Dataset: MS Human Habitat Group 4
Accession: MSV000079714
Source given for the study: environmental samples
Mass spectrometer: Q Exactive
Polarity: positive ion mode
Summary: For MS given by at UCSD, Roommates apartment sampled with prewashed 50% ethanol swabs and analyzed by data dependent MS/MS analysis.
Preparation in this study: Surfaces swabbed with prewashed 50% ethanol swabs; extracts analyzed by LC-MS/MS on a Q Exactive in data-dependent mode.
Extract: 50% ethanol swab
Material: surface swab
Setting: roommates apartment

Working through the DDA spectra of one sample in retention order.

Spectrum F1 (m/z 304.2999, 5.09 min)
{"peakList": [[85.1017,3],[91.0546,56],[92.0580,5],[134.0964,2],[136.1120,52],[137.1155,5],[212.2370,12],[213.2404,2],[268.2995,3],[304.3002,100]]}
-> Main product ions: 212.2370 C14H30N+, 136.1120 C9H14N+, 91.0546 C7H7+. The ion is C21H38N+. Likely class: Benzene and substituted derivatives.

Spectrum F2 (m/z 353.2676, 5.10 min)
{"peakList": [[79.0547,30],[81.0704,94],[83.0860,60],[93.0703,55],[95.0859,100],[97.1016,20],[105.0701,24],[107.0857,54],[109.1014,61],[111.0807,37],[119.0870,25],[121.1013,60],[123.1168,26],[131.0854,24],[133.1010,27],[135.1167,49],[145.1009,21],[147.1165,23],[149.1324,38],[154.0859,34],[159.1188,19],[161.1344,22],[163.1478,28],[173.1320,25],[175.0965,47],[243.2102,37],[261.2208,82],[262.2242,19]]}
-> Peaks explained: 261.2208 C18H29O+, 109.1014 C8H13+, 95.0859 C7H11+, 81.0704 C6H9+. C21H37O4+; most likely C21H36O4 as [M+H]+. No structure assigned.

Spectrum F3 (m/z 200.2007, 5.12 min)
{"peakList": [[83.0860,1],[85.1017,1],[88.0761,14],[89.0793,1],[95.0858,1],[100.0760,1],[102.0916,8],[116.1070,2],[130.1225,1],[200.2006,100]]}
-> Assigned ions: 116.1070 C6H14NO+, 102.0916 C5H12NO+, 100.0760 C5H10NO+, 88.0761 C4H10NO+. The ion is C12H26NO+. Likely class: Fatty Acyls.

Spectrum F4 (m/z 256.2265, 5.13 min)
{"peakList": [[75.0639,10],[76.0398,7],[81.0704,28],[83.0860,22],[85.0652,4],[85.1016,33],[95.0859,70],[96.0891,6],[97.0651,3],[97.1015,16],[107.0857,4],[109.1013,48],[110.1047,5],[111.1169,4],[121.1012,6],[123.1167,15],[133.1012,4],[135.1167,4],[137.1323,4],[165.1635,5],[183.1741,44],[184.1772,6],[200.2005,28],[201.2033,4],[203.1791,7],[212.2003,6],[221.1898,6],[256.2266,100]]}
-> Fragments: 183.1741 C12H23O+, 109.1013 C8H13+, 95.0859 C7H11+, 85.1016 C6H13+. The ion is C15H30NO2+.

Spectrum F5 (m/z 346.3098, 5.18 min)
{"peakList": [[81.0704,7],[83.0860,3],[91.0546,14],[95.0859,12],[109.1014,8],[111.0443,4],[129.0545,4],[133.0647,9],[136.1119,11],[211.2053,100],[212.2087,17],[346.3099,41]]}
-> Assigned ions: 211.2053 C14H27O+, 136.1119 C9H14N+, 95.0859 C7H11+, 91.0546 C7H7+. C23H40NO+; most likely C23H40NO as [M]+. No structure assigned. Likely class: Benzene and substituted derivatives.
Structure candidates for C23H40NO [M]+, most likely first: 0.17 CCCCCCCCCCC(=O)CCC[N+](C)(C)Cc1ccccc1 (in silico); 0.83 other

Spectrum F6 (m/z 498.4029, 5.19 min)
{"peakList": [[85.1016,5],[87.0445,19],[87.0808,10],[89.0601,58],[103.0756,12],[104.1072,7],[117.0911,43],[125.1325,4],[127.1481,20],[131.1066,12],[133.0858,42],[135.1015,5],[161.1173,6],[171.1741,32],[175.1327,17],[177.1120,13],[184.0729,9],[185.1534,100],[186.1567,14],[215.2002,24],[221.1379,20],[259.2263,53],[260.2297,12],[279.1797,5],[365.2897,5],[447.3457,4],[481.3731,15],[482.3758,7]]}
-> Assigned ions: 259.2263 C15H31O3+, 215.2002 C13H27O2+, 185.1534 C11H21O2+, 171.1741 C11H23O+, 117.0911 C6H13O2+, 89.0601 C4H9O2+. C25H56NO8+; most likely C25H52O8 as [M+NH4]+. No structure assigned.

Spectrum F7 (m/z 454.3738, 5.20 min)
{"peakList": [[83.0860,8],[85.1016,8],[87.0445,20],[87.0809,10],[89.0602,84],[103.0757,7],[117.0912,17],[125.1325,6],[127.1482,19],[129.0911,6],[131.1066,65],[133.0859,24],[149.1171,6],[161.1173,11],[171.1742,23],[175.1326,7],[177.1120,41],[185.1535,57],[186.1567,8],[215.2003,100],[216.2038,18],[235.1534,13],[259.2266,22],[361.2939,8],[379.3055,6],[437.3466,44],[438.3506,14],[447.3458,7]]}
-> Fragment formulas: 215.2003 C13H27O2+, 89.0602 C4H9O2+. C23H52NO7+; most likely C23H48O7 as [M+NH4]+. No structure assigned. Likely class: Organooxygen compounds.

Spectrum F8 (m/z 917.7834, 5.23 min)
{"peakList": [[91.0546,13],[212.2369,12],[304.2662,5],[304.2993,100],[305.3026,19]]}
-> No annotation.
